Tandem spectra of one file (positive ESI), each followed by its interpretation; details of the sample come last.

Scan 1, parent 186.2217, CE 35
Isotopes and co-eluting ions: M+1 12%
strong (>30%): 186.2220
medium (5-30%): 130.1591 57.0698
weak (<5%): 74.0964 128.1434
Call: Composition C12H28N+; not identified further. Likely class: Organonitrogen compounds. (p = 1.00). Elutes at 2.8 min.
Annotated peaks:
- 186.2220 C12H28N+ precursor
- 130.1591 C8H20N+ loss of C4H8
- 128.1434 C8H18N+ loss of C4H10
- 74.0964 C4H12N+ loss of C8H16
- 57.0698 C4H9+ loss of C8H19N

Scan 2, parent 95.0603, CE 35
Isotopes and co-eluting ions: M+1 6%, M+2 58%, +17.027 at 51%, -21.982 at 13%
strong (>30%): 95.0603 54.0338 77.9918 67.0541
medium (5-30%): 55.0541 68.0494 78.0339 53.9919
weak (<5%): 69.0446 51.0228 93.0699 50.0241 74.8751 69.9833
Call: Composition C5H7N2+; not identified further. Possibly formed in the source. (p = 1.00). Elutes at 2.9 min.
Annotated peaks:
- 95.0603 C5H7N2+ precursor
- 78.0339 C5H4N+ loss of NH3
- 69.0446 C3H5N2+ loss of C2H2
- 68.0494 C4H6N+ loss of HCN
- 55.0541 C4H7+ loss of CN2
- 54.0338 C3H4N+ loss of C2H3N
- 51.0228 C4H3+ loss of CH4N2

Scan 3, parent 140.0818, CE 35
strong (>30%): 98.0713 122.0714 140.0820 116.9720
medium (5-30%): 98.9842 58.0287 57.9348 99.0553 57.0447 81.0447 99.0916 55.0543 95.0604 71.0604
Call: Ion C6H10N3O+, likely [M+H]+ of C6H9N3O; structure open. Likely class: Organonitrogen compounds. (p = 0.96). Elutes at 3.0 min.
Annotated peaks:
- 140.0820 C6H10N3O+ precursor
- 122.0714 C6H8N3+ loss of H2O
- 99.0553 C4H7N2O+ loss of C2H3N
- 98.0713 C4H8N3+ loss of C2H2O
- 95.0604 C5H7N2+ loss of CH3NO
- 81.0447 C4H5N2+ loss of C2H5NO
- 71.0604 C3H7N2+ loss of C3H3NO
- 58.0287 C2H4NO+ loss of C4H6N2
- 57.0447 C2H5N2+ loss of C4H5NO
- 55.0543 C4H7+ loss of C2H3N3O
Candidates, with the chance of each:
- N-(3-methyl-1H-imidazol-3-ium-5-yl)acetamide, CC(=O)Nc1c[n+](C)c[nH]1 as [M+H]+ (0.05)
- N-(1-methylpyrazol-4-yl)acetamide, CC(=O)Nc1cnn(C)c1 as [M+H]+ (0.05)
- something else (0.90)

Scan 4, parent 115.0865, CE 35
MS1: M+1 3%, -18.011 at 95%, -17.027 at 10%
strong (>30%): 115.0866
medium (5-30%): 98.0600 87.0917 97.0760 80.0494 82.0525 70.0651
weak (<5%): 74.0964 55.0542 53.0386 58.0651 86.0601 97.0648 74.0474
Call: Composition C5H11N2O+; not identified further. (p = 1.00). Elutes at 3.0 min.
Annotated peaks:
- 115.0866 C5H11N2O+ precursor
- 98.0600 C5H8NO+ loss of NH3
- 97.0760 C5H9N2+ loss of H2O
- 87.0917 C4H11N2+ loss of CO
- 86.0601 C4H8NO+ loss of CH3N
- 80.0494 C5H6N+ loss of H2O + NH3
- 70.0651 C4H8N+ loss of CH3NO
- 58.0651 C3H8N+ loss of C2H3NO
- 55.0542 C4H7+ loss of CH4N2O
- 53.0386 C4H5+ loss of CH6N2O

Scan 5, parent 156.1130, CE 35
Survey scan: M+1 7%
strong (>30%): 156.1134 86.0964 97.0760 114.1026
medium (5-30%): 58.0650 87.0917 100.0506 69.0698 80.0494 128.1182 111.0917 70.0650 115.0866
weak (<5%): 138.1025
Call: Composition C7H14N3O+; not identified further. (p = 0.98). Elutes at 3.1 min.
Annotated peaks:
- 156.1134 C7H14N3O+ precursor
- 138.1025 C7H12N3+ loss of H2O
- 128.1182 C6H14N3+ loss of CO
- 115.0866 C5H11N2O+ loss of C2H3N
- 114.1026 C5H12N3+ loss of C2H2O
- 111.0917 C6H11N2+ loss of CH3NO
- 100.0506 C3H6N3O+ loss of C4H8
- 97.0760 C5H9N2+ loss of C2H5NO
- 87.0917 C4H11N2+ loss of C3H3NO
- 86.0964 C5H12N+ loss of C2H2N2O
- 80.0494 C5H6N+ loss of C2H8N2O
- 70.0650 C4H8N+ loss of C3H6N2O
- 69.0698 C5H9+ loss of C2H5N3O
- 58.0650 C3H8N+ loss of C4H6N2O

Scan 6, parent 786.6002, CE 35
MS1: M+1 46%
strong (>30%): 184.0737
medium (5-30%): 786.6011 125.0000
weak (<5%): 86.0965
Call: Lipid: PC 36:2 (C44H84NO8P, [M+H]+). Elutes at 3.3 min.
Annotated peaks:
- 786.6011 C44H85NO8P+ precursor
- 184.0737 C5H15NO4P+
- 125.0000 C2H6O4P+
- 86.0965 C5H12N+

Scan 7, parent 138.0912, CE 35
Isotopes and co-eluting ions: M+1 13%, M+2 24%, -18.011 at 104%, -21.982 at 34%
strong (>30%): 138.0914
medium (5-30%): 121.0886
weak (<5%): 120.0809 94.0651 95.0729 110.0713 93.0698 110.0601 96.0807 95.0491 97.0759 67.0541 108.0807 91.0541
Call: Composition C8H12NO+; not identified further. (p = 0.99). Elutes at 3.5 min.
Annotated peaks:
- 138.0914 C8H12NO+ precursor
- 121.0886 C8H11N+•
- 120.0809 C8H10N+ loss of H2O
- 110.0601 C6H8NO+ loss of C2H4
- 108.0807 C7H10N+ loss of CH2O
- 96.0807 C6H10N+ loss of C2H2O
- 95.0491 C6H7O+ loss of C2H5N
- 94.0651 C6H8N+ loss of C2H4O
- 93.0698 C7H9+ loss of CH3NO
- 91.0541 C7H7+ loss of CH5NO
- 67.0541 C5H7+ loss of C3H5NO

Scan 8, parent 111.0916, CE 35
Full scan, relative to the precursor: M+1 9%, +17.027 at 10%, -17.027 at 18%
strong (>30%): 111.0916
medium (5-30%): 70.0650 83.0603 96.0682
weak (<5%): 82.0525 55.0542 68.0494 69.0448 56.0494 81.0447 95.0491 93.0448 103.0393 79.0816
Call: Composition C6H11N2+; not identified further. (p = 1.00). Elutes at 3.6 min.
Annotated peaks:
- 111.0916 C6H11N2+ precursor
- 83.0603 C4H7N2+ loss of C2H4
- 81.0447 C4H5N2+ loss of C2H6
- 70.0650 C4H8N+ loss of C2H3N
- 69.0448 C3H5N2+ loss of C3H6
- 68.0494 C4H6N+ loss of C2H5N
- 56.0494 C3H6N+ loss of C3H5N
- 55.0542 C4H7+ loss of C2H4N2

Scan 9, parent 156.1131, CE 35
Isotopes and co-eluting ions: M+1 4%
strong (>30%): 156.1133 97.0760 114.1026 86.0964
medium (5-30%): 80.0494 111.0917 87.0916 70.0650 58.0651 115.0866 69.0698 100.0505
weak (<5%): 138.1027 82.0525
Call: Composition C7H14N3O+; not identified further. (p = 0.98). Elutes at 3.7 min.
Annotated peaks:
- 156.1133 C7H14N3O+ precursor
- 138.1027 C7H12N3+ loss of H2O
- 115.0866 C5H11N2O+ loss of C2H3N
- 114.1026 C5H12N3+ loss of C2H2O
- 111.0917 C6H11N2+ loss of CH3NO
- 100.0505 C3H6N3O+ loss of C4H8
- 97.0760 C5H9N2+ loss of C2H5NO
- 87.0916 C4H11N2+ loss of C3H3NO
- 86.0964 C5H12N+ loss of C2H2N2O
- 80.0494 C5H6N+ loss of C2H8N2O
- 70.0650 C4H8N+ loss of C3H6N2O
- 69.0698 C5H9+ loss of C2H5N3O
- 58.0651 C3H8N+ loss of C4H6N2O

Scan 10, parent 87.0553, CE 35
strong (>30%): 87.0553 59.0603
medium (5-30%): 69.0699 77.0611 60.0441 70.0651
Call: Composition C3H7N2O+; not identified further. (p = 0.99). Elutes at 3.8 min.
Annotated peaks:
- 87.0553 C3H7N2O+ precursor
- 60.0441 C2H6NO+ loss of HCN
- 59.0603 C2H7N2+ loss of CO
Candidates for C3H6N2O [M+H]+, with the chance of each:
- 3-(methylamino)aziridin-2-one, CNC1NC1=O (0.12)
- 1-amino-3-methylaziridin-2-one, CC1C(=O)N1N (0.07)
- something else (0.81)

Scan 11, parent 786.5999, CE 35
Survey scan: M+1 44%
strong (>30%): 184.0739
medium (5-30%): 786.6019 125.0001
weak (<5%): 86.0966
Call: Composition C44H85NO8P+; not identified further. Likely class: Glycerophospholipids. (p = 1.00). Elutes at 4.2 min.
Annotated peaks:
- 786.6019 C44H85NO8P+ precursor
- 184.0739 C5H15NO4P+
- 125.0001 C2H6O4P+
- 86.0966 C5H12N+

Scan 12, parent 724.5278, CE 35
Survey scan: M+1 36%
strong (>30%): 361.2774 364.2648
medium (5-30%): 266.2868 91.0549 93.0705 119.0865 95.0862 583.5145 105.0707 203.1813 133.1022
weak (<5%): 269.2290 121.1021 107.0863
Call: Ion C41H75NO7P+, likely [M+H]+ of C41H74NO7P; structure open. (p = 0.95). Elutes at 4.3 min.
Annotated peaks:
- 361.2774 C26H35N+•
- 133.1022 C10H13+
- 121.1021 C9H13+
- 119.0865 C9H11+
- 107.0863 C8H11+
- 105.0707 C8H9+
- 95.0862 C7H11+
- 93.0705 C7H9+
- 91.0549 C7H7+

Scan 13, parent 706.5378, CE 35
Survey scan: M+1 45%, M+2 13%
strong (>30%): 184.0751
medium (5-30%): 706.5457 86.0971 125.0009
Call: Ion C38H77NO8P+, likely [M+H]+ of C38H76NO8P; structure open. Likely class: Glycerophospholipids. (p = 0.96). Elutes at 4.4 min.
Annotated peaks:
- 706.5457 C38H77NO8P+ precursor
- 184.0751 C12H10NO+
- 86.0971 C5H12N+

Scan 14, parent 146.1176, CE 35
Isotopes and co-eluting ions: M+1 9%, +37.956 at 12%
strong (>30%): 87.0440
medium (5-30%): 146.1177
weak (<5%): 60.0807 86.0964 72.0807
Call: Composition C7H16NO2+; not identified further. (p = 1.00). Elutes at 4.5 min.
Annotated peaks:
- 146.1177 C7H16NO2+ precursor
- 87.0440 C4H7O2+ loss of C3H9N
- 86.0964 C5H12N+ loss of C2H4O2
- 60.0807 C3H10N+ loss of C4H6O2

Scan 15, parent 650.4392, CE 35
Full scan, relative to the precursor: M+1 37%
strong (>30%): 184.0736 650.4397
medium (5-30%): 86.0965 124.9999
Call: Lipid PC 25:1;O (C33H65NO9P, [M]+); chains and positions are not fixed. (p = 0.98). Elutes at 4.6 min.
Annotated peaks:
- 650.4397 C33H65NO9P+ precursor
- 184.0736 C5H15NO4P+
- 124.9999 C2H6O4P+
- 86.0965 C5H12N+

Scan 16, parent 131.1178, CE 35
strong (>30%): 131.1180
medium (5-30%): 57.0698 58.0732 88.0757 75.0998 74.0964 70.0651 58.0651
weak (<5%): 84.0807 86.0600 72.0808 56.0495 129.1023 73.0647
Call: Composition C6H15N2O+; not identified further. Possibly formed in the source. (p = 1.00). Elutes at 4.6 min.
Annotated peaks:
- 131.1180 C6H15N2O+ precursor
- 88.0757 C4H10NO+ loss of C2H5N
- 86.0600 C4H8NO+ loss of C2H7N
- 84.0807 C5H10N+ loss of CH5NO
- 74.0964 C4H12N+ loss of C2H3NO
- 73.0647 C4H9O+ loss of C2H6N2
- 72.0808 C4H10N+ loss of C2H5NO
- 70.0651 C4H8N+ loss of C2H7NO
- 58.0651 C3H8N+ loss of C3H7NO
- 57.0698 C4H9+ loss of C2H6N2O
- 56.0495 C3H6N+ loss of C3H9NO

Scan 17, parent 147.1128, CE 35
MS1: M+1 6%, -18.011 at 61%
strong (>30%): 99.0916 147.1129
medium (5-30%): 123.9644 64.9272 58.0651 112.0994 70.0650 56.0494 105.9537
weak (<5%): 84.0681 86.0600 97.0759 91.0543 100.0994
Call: Composition C6H15N2O2+; not identified further. (p = 1.00). Elutes at 4.6 min.
Annotated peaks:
- 147.1129 C6H15N2O2+ precursor
- 99.0916 C5H11N2+ loss of CH4O2
- 70.0650 C4H8N+ loss of C2H7NO2
- 58.0651 C3H8N+ loss of C3H7NO2
- 56.0494 C3H6N+ loss of C3H9NO2

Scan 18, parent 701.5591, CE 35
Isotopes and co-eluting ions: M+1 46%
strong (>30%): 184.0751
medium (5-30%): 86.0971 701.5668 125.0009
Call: Lipid SM 34:2;O2 (C39H77N2O6P, [M+H]+); chains and positions are not fixed. (p = 0.97). Elutes at 4.7 min.
Annotated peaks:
- 701.5668 C39H78N2O6P+ precursor
- 184.0751 C12H10NO+
- 86.0971 C5H12N+

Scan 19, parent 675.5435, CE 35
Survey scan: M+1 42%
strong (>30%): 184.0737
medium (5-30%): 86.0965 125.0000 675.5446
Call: Ion C37H76N2O6P+, likely [M+H]+ of C37H75N2O6P; structure open. (p = 0.96). Elutes at 4.7 min.
Annotated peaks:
- 675.5446 C37H76N2O6P+ precursor
- 184.0737 C5H15NO4P+
- 125.0000 C2H6O4P+
- 86.0965 C5H12N+

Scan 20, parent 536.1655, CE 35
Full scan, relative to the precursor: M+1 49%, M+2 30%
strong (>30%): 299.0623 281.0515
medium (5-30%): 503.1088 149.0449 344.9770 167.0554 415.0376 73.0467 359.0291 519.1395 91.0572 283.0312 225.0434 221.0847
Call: No annotation. Elutes at 4.7 min.

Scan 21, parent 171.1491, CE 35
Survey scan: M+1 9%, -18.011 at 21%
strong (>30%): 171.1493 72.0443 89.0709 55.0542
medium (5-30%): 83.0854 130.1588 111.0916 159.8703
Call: Composition C9H19N2O+; not identified further. Possibly formed in the source. (p = 1.00). Elutes at 4.8 min.
Annotated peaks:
- 171.1493 C9H19N2O+ precursor
- 111.0916 C6H11N2+ loss of C3H8O
- 89.0709 C3H9N2O+ loss of C6H10
- 83.0854 C6H11+ loss of C3H8N2O
- 72.0443 C3H6NO+ loss of C6H13N
- 55.0542 C4H7+ loss of C5H12N2O

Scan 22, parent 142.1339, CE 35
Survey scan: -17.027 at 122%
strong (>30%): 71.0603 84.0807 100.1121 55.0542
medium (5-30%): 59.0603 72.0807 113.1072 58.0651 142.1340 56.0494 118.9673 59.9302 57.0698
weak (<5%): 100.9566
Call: Composition C7H16N3+; not identified further. (p = 1.00). Elutes at 4.8 min.
Annotated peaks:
- 142.1340 C7H16N3+ precursor
- 113.1072 C6H13N2+ loss of CH3N
- 100.1121 C6H14N+ loss of CH2N2
- 84.0807 C5H10N+ loss of C2H6N2
- 72.0807 C4H10N+ loss of C3H6N2
- 71.0603 C3H7N2+ loss of C4H9N
- 59.0603 C2H7N2+ loss of C5H9N
- 58.0651 C3H8N+ loss of C4H8N2
- 57.0698 C4H9+ loss of C3H7N3
- 56.0494 C3H6N+ loss of C4H10N2
- 55.0542 C4H7+ loss of C3H9N3

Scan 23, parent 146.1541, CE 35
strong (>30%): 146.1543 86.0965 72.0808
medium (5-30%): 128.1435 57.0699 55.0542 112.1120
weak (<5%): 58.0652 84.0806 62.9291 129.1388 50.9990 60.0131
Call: Ion C8H20NO+, likely [M+H]+ of C8H19NO; structure open. (p = 0.99). Elutes at 4.9 min.
Annotated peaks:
- 146.1543 C8H20NO+ precursor
- 128.1435 C8H18N+ loss of H2O
- 112.1120 C7H14N+ loss of CH6O
- 86.0965 C5H12N+ loss of C3H8O
- 84.0806 C5H10N+ loss of C3H10O
- 72.0808 C4H10N+ loss of C4H10O
- 58.0652 C3H8N+ loss of C5H12O
- 57.0699 C4H9+ loss of C4H11NO
- 55.0542 C4H7+ loss of C4H13NO

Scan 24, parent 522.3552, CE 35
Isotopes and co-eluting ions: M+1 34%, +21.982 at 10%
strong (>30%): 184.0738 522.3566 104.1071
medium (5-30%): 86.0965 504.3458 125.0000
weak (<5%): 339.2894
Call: lysophosphatidylcholine; LPC 18:1; C26H52NO7P; [M+H]+. Elutes at 4.9 min.
Annotated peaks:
- 522.3566 C26H53NO7P+ precursor
- 504.3458 C26H51NO6P+ loss of H2O
- 184.0738 C5H15NO4P+
- 125.0000 C2H6O4P+
- 104.1071 C5H14NO+
- 86.0965 C5H12N+

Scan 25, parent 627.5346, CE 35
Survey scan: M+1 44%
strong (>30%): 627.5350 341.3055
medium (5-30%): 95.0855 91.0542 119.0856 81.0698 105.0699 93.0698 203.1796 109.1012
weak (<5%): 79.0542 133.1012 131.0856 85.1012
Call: Composition C41H71O4+; not identified further. Likely class: Glycerolipids. (p = 0.96). Elutes at 4.9 min.
Annotated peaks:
- 627.5350 C41H71O4+ precursor
- 341.3055 C21H41O3+
- 203.1796 C15H23+
- 133.1012 C10H13+
- 131.0856 C10H11+
- 119.0856 C9H11+
- 109.1012 C8H13+
- 105.0699 C8H9+
- 95.0855 C7H11+
- 93.0698 C7H9+
- 91.0542 C7H7+
- 85.1012 C6H13+
- 81.0698 C6H9+
- 79.0542 C6H7+

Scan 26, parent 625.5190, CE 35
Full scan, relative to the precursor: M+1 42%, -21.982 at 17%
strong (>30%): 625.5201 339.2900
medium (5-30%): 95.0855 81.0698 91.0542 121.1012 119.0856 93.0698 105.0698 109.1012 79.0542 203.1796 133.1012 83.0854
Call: Ion C41H69O4+, likely [M+H-H2O]+ of C41H70O5; structure open. (p = 0.97). Elutes at 4.9 min.
Annotated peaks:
- 625.5201 C41H69O4+ precursor
- 339.2900 C21H39O3+
- 203.1796 C15H23+
- 133.1012 C10H13+
- 121.1012 C9H13+
- 119.0856 C9H11+
- 109.1012 C8H13+
- 105.0698 C8H9+
- 95.0855 C7H11+
- 93.0698 C7H9+
- 91.0542 C7H7+
- 83.0854 C6H11+
- 81.0698 C6H9+
- 79.0542 C6H7+

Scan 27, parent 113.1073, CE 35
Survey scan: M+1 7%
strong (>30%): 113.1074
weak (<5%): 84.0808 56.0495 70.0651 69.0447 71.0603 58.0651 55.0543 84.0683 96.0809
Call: [M+H]+ of C6H12N2. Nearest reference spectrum 1,4-Diazabicyclo[2.2.2]octane, C1CN2CCN1CC2; the fit is partial, so an isomer is as likely. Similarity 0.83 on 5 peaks. Elutes at 5.0 min.
Annotated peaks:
- 113.1074 C6H13N2+ precursor
- 84.0808 C5H10N+ loss of CH3N
- 70.0651 C4H8N+ loss of C2H5N
- 58.0651 C3H8N+ loss of C3H5N
- 56.0495 C3H6N+ loss of C3H7N

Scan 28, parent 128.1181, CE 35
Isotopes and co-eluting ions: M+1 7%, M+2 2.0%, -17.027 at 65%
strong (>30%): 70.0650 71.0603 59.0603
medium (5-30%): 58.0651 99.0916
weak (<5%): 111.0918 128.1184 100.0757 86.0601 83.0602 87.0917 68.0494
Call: Ion C6H14N3+, likely [M+H]+ of C6H13N3; structure open. (p = 0.91). Elutes at 5.1 min.
Annotated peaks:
- 128.1184 C6H14N3+ precursor
- 111.0918 C6H11N2+ loss of NH3
- 99.0916 C5H11N2+ loss of CH3N
- 71.0603 C3H7N2+ loss of C3H7N
- 70.0650 C4H8N+ loss of C2H6N2
- 59.0603 C2H7N2+ loss of C4H7N
- 58.0651 C3H8N+ loss of C3H6N2

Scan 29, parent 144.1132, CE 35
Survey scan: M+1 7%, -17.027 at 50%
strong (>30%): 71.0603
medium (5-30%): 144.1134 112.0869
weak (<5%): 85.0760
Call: Composition C6H14N3O+; not identified further. (p = 0.98). Elutes at 5.1 min.
Annotated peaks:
- 144.1134 C6H14N3O+ precursor
- 112.0869 C5H10N3+ loss of CH4O
- 85.0760 C4H9N2+ loss of C2H5NO
- 71.0603 C3H7N2+ loss of C3H7NO

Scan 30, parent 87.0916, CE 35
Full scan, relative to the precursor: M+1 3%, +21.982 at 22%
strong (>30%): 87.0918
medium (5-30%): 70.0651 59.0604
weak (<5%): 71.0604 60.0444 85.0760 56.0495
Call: Composition C4H11N2+; not identified further. (p = 1.00). Elutes at 5.1 min.
Annotated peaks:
- 87.0918 C4H11N2+ precursor
- 71.0604 C3H7N2+ loss of CH4
- 70.0651 C4H8N+ loss of NH3
- 59.0604 C2H7N2+ loss of C2H4
- 56.0495 C3H6N+ loss of CH5N

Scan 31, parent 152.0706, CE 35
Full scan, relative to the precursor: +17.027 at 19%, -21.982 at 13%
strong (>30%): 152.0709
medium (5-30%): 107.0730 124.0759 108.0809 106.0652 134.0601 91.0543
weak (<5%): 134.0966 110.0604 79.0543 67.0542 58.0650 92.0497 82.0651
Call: Ion C8H10NO2+, likely [M+H]+ of C8H9NO2; structure open. (p = 0.96). Elutes at 5.1 min.
Annotated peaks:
- 152.0709 C8H10NO2+ precursor
- 134.0601 C8H8NO+ loss of H2O
- 124.0759 C7H10NO+ loss of CO
- 110.0604 C6H8NO+ loss of C2H2O
- 108.0809 C7H10N+ loss of CO2
- 107.0730 C7H9N+•
- 106.0652 C7H8N+ loss of CH2O2
- 92.0497 C6H6N+ loss of C2H4O2
- 91.0543 C7H7+ loss of CH3NO2
- 82.0651 C5H8N+ loss of C3H2O2
- 79.0543 C6H7+ loss of C2H3NO2
- 67.0542 C5H7+ loss of C3H3NO2

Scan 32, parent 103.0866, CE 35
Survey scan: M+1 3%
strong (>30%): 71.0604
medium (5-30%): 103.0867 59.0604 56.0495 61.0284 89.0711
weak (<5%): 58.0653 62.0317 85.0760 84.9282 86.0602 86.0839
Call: Ion C4H11N2O+, likely [M+H]+ of C4H10N2O; structure open. (p = 0.98). Elutes at 5.2 min.
Annotated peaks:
- 103.0867 C4H11N2O+ precursor
- 89.0711 C3H9N2O+ loss of CH2
- 71.0604 C3H7N2+ loss of CH4O
- 59.0604 C2H7N2+ loss of C2H4O
- 58.0653 C3H8N+ loss of CH3NO
- 56.0495 C3H6N+ loss of CH5NO
Candidates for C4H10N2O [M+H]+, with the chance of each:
- methyl-oxido-propan-2-yliminoazanium, CC(C)N=[N+](C)[O-] (0.07)
- N'-hydroxy-2-methylpropanimidamide, CC(C)C(N)=NO (0.03)
- something else (0.90)

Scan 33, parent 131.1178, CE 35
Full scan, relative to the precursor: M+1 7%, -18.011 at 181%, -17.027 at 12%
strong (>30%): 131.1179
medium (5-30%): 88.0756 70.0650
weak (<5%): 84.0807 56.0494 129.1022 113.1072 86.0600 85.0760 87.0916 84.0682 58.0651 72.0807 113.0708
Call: Formula C6H14N2O, ion [M+H]+. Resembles 1-Piperazineethanol (OCCN1CCNCC1) but not peak for peak; possibly an isomer. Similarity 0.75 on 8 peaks. Elutes at 5.2 min.
Annotated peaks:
- 131.1179 C6H15N2O+ precursor
- 113.1072 C6H13N2+ loss of H2O
- 88.0756 C4H10NO+ loss of C2H5N
- 84.0807 C5H10N+ loss of CH5NO
- 70.0650 C4H8N+ loss of C2H7NO
- 58.0651 C3H8N+ loss of C3H7NO
- 56.0494 C3H6N+ loss of C3H9NO

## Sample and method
Organism: Homo sapiens
Instrument: Thermo Orbitrap Fusion Lumos Tribrid
Material: pre-infusion CD19 CAR-T cells
Clinical group: leukemia
Method: HILIC positive mode
Sample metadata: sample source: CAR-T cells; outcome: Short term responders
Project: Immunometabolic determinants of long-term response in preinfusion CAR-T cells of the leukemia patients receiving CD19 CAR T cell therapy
